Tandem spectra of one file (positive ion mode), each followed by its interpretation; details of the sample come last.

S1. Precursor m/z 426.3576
intense (>33%):
104.070 [C4H10NO2+]; 118.086 [C5H12NO2+]; 408.346 [C25H46NO3+ (H2O lost)]; 426.357 [precursor]
moderate (8-33%):
368.315 [C22H42NO3+ (C3H6O lost)]; 409.350
faint (<8%):
81.070; 83.085; 95.085 [C7H11+]; 97.101; 102.055; 105.073; 109.101; 116.070; 119.089; 336.290 [C21H38NO2+ (C4H10O2 lost)]; 369.319; 394.331 [C24H44NO3+ (CH4O lost)]
Interpretation: The ion is C25H48NO4+. Confidence 0.98. RT 15.8 min.

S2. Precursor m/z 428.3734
intense (>33%):
104.070 [C4H10NO2+]; 410.362 [C25H48NO3+ (H2O lost)]; 428.372 [precursor]
moderate (8-33%):
118.086 [C5H12NO2+]; 411.365
faint (<8%):
97.101; 105.074; 396.346 [C24H46NO3+ (CH4O lost)]
Interpretation: The ion is C25H50NO4+. Confidence 1.00. RT 16.9 min.

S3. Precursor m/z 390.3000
intense (>33%):
128.070 [C6H10NO2+]; 154.049 [C7H8NO3+]; 390.300 [precursor]
moderate (8-33%):
140.070 [C7H10NO2+]; 172.060; 182.081 [C9H12NO3+]; 372.289 [C24H38NO2+ (H2O lost)]
faint (<8%):
81.069 [C6H9+]; 83.086 [C6H11+]; 95.085 [C7H11+]; 97.028 [C5H5O2+]; 109.101 [C8H13+]; 113.024 [C5H5O3+]; 126.055 [C6H8NO2+]; 152.070 [C8H10NO2+]; 155.053; 166.086 [C9H12NO2+]; 170.081 [C8H12NO3+]; 192.100; 194.117 [C11H16NO2+]; 373.293
Interpretation: The ion is C24H40NO3+. Confidence 0.99. RT 16.6 min.

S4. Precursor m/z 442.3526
intense (>33%):
90.055 [C3H8NO2+]; 382.331 [C23H44NO3+ (C2H4O2 lost)]
moderate (8-33%):
293.283 [C20H37O+]; 383.334; 442.352 [precursor]
faint (<8%):
83.085; 95.085; 97.101 [C7H13+]; 107.085; 121.101; 135.116; 294.287; 384.338; 400.341 [C23H46NO4+ (C2H2O lost)]
Interpretation: Ion C25H48NO5+, likely [M+H]+ of C25H47NO5; structure open. Class: Carboxylic acids and derivatives. Confidence 0.99. RT 16.2 min.
Possible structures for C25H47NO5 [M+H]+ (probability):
  CCCCCCCCCCCCCCCCCC(CC(=O)NC(C)C(=O)O)OC(C)=O (in silico), p=16%
  not listed, p=84%

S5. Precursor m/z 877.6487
intense (>33%):
450.318 [C24H45NNaO5+]
moderate (8-33%):
184.072 [C10H11NNaO+]; 451.322
faint (<8%):
390.297; 452.325
Interpretation: The ion is C48H90N2NaO10+. Class: Carboxylic acids and derivatives. Confidence 0.99. RT 16.1 min.

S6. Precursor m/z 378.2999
intense (>33%):
154.049 [C7H8NO3+]; 378.299 [precursor]
moderate (8-33%):
128.070 [C6H10NO2+]; 140.070 [C7H10NO2+]; 172.060
faint (<8%):
69.070; 81.070; 83.086; 86.060; 95.085 [C7H11+]; 97.028 [C5H5O2+]; 97.101; 107.085; 110.060; 112.075; 113.023 [C5H5O3+]; 123.044; 124.075; 126.055 [C6H8NO2+]; 129.073; 138.054; 152.070; 155.052; 166.086 [C9H12NO2+]; 170.081 [C8H12NO3+]; 173.064; 182.081 [C9H12NO3+]; 360.289 [C23H38NO2+ (H2O lost)]
Interpretation: The ion is C23H40NO3+. Class: Pyrrolidines. Confidence 0.99. RT 16.7 min.

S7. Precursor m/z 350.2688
intense (>33%):
350.268 [precursor]
moderate (8-33%):
126.055 [C6H8NO2+]; 128.070 [C6H10NO2+]; 140.070 [C7H10NO2+]; 166.086 [C9H12NO2+]
faint (<8%):
79.054 [C6H7+]; 81.070 [C6H9+]; 83.086 [C6H11+]; 93.069 [C7H9+]; 95.085 [C7H11+]; 97.028 [C5H5O2+]; 97.101 [C7H13+]; 107.085 [C8H11+]; 109.101 [C8H13+]; 110.060 [C6H8NO+]; 112.075 [C6H10NO+]; 114.055 [C5H8NO2+]; 121.101; 123.116 [C9H15+]; 124.076 [C7H10NO+]; 135.117; 140.034; 152.070 [C8H10NO2+]; 154.049; 154.086 [C8H12NO2+]; 158.044; 172.060; 332.258 [C21H34NO2+ (H2O lost)]
Interpretation: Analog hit: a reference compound | CCCCCCCCCCCCCCCC(=O)c1c(O)c(C)n(C)c1O | [M+H]+ | delta -16.0313 | -CH4. Formula C21H35NO3, [M+H]+. The scaffold is a hypothesis. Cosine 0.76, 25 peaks. RT 16.2 min.

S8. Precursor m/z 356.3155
intense (>33%):
104.070 [C4H10NO2+]
moderate (8-33%):
118.086 [C5H12NO2+]; 356.315 [precursor]
faint (<8%):
95.085; 105.074; 324.289
Interpretation: The ion is C21H42NO3+. Class: Carboxylic acids and derivatives. Confidence 1.00. RT 15.8 min.

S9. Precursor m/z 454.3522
intense (>33%):
90.055 [C3H8NO2+]; 394.331 [C24H44NO3+ (C2H4O2 lost)]
moderate (8-33%):
95.085 [C7H11+]; 305.283 [C21H37O+]; 395.335; 452.299; 454.352 [precursor]
faint (<8%):
81.070 [C6H9+]; 83.086; 97.101; 104.070; 107.085; 109.101 [C8H13+]; 118.086; 121.101; 123.117; 135.116; 306.287; 396.336; 412.342 [C24H46NO4+ (C2H2O lost)]; 451.322
Interpretation: Ion C26H48NO5+, likely [M+H]+ of C26H47NO5; structure open. Class: Carboxylic acids and derivatives. Confidence 0.92. RT 15.6 min.

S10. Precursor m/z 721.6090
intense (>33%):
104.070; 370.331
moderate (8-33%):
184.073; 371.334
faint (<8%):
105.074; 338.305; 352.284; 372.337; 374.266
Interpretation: Unassigned. RT 16.7 min.

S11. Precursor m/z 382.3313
intense (>33%):
104.070 [C4H10NO2+]
moderate (8-33%):
324.326 [C21H42NO+ (C2H2O2 lost)]; 382.331 [precursor]
faint (<8%):
105.073; 118.086; 350.304
Interpretation: The ion is C23H44NO3+. Class: Carboxylic acids and derivatives. Confidence 1.00. RT 16.4 min.

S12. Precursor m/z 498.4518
intense (>33%):
85.028 [C4H5O2+]; 498.451 [precursor]
faint (<8%):
86.032; 144.101 [C7H14NO2+]; 466.424 [C29H56NO3+ (CH4O lost)]
Interpretation: The ion is C30H60NO4+. Class: Fatty Acyls. Confidence 0.99. RT 16.9 min.

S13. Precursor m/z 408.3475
intense (>33%):
118.086 [C5H12NO2+]
moderate (8-33%):
104.071 [C4H10NO2+]; 408.346 [precursor]
faint (<8%):
95.086; 119.088; 376.320 [C24H42NO2+ (CH4O lost)]; 396.347
Interpretation: Ion C25H46NO3+, likely [M+H]+ of C25H45NO3; structure open. Class: Carboxylic acids and derivatives. Confidence 0.88. RT 16.5 min.

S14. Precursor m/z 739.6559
intense (>33%):
104.070 [C4H10NO2+]; 370.331 [C22H44NO3+]
moderate (8-33%):
371.334
faint (<8%):
105.074; 184.073; 372.337; 392.313
Interpretation: The ion is C44H87N2O6+. Confidence 0.97. RT 16.7 min.

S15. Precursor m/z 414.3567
intense (>33%):
90.055 [C3H8NO2+]; 104.070 [C4H10NO2+]; 396.347 [C24H46NO3+ (H2O lost)]; 414.357 [precursor]
moderate (8-33%):
154.049; 384.274; 397.351; 412.341
faint (<8%):
81.070 [C6H9+]; 83.086 [C6H11+]; 93.070 [C7H9+]; 95.085 [C7H11+]; 97.101 [C7H13+]; 107.085 [C8H11+]; 109.101 [C8H13+]; 116.052; 118.085 [C5H12NO2+]; 121.101 [C9H13+]; 135.116 [C10H15+]; 161.132 [C12H17+]; 172.115; 354.301 [C21H40NO3+ (C3H8O lost)]; 382.296; 394.331
Interpretation: The ion is C24H48NO4+. Confidence 1.00. RT 15.7 min.

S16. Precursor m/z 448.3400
intense (>33%):
448.339 [precursor]
moderate (8-33%):
104.070 [C4H10NO2+]
faint (<8%):
105.073; 118.086 [C5H12NO2+]; 445.335
Interpretation: The ion is C25H47NNaO4+. This ion alone may not settle the call. Confidence 0.96. RT 15.8 min.

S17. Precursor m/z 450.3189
intense (>33%):
450.319 [precursor]
moderate (8-33%):
90.055 [C3H8NO2+]; 394.331
faint (<8%):
95.086 [C7H11+]; 104.070 [C4H10NO2+]; 305.283; 392.316 [C24H42NO3+ (H3NaO2 lost)]
Interpretation: The ion is C24H45NNaO5+. This ion alone may not settle the call. Confidence 0.91. RT 15.5 min.

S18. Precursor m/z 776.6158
intense (>33%):
184.073 [C5H15NO4P+]
moderate (8-33%):
338.268 [C20H36NO3+]; 440.253; 776.616 [precursor]
faint (<8%):
86.096; 124.999; 168.078; 185.076; 339.272; 360.251; 441.257; 442.250; 774.634
Interpretation: Level 3: PC 35:0 | C43H86NO8P | [M+H]+. Sum composition; the individual chains are not resolved. RT 16.1 min.

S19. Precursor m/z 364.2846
intense (>33%):
364.284 [precursor]
moderate (8-33%):
114.055 [C5H8NO2+]; 126.055 [C6H8NO2+]; 140.033; 140.070 [C7H10NO2+]; 152.070 [C8H10NO2+]; 166.086 [C9H12NO2+]
faint (<8%):
69.070 [C5H9+]; 81.070 [C6H9+]; 83.086 [C6H11+]; 95.085 [C7H11+]; 97.101 [C7H13+]; 109.101 [C8H13+]; 110.060 [C6H8NO+]; 124.076 [C7H10NO+]; 128.070 [C6H10NO2+]; 138.055 [C7H8NO2+]; 138.090 [C8H12NO+]; 154.050; 154.086 [C8H12NO2+]; 158.045; 168.066; 172.061; 346.275 [C22H36NO2+ (H2O lost)]
Interpretation: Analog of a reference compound (CCCCCCCCCCCCCCCC(=O)c1c(O)c(C)n(C)c1O); mass difference -2.0157, -H2. Likely C22H37NO3, observed as [M+H]+. Suggests two fewer hydrogens (one more ring or double bond). Treat the relationship as a lead only. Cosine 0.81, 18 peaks. RT 16.9 min.

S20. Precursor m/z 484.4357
intense (>33%):
85.028 [C4H5O2+]; 484.435 [precursor]
faint (<8%):
104.071 [C4H10NO2+]; 144.101; 382.330 [C23H44NO3+]; 442.354
Interpretation: The ion is C29H58NO4+. Class: Fatty Acyls. Confidence 0.98. RT 16.4 min.

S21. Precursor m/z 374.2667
intense (>33%):
114.055 [C5H8NO2+]; 126.055 [C6H8NO2+]; 140.034 [C6H6NO3+]; 154.049 [C7H8NO3+]; 374.267 [precursor]
moderate (8-33%):
128.070 [C6H10NO2+]; 129.055 [C6H9O3+]; 140.070 [C7H10NO2+]; 152.070 [C8H10NO2+]; 158.045; 168.065 [C8H10NO3+]; 172.061; 360.290
Interpretation: Ion C21H37NNaO3+, likely [M+Na]+ of C21H37NO3; structure open. This ion alone may not settle the call. Confidence 0.93. RT 16.9 min.

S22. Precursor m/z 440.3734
intense (>33%):
118.086 [C5H12NO2+]; 440.373 [precursor]
moderate (8-33%):
382.331 [C23H44NO3+ (C3H6O lost)]; 408.346 [C25H46NO3+ (CH4O lost)]; 422.362 [C26H48NO3+ (H2O lost)]
faint (<8%):
81.070; 90.055 [C3H8NO2+]; 95.086; 107.085; 109.100; 116.070; 119.088; 121.100; 409.351; 423.364; 437.342
Interpretation: Best ion formula, uncertain: C26H50NO4+. Class: Carboxylic acids and derivatives. Confidence 0.84. RT 16.4 min.

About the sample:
Source: Melophlus (sponge)
Study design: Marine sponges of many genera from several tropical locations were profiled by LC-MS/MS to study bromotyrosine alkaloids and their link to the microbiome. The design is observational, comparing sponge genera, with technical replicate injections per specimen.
Extract: dichloromethane-methanol (1:1)
Setting: Guam
Material: frozen sponge tissue
Method: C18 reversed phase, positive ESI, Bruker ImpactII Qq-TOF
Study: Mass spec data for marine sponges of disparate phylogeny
Keywords: Marine sponge, Natural products
Accession: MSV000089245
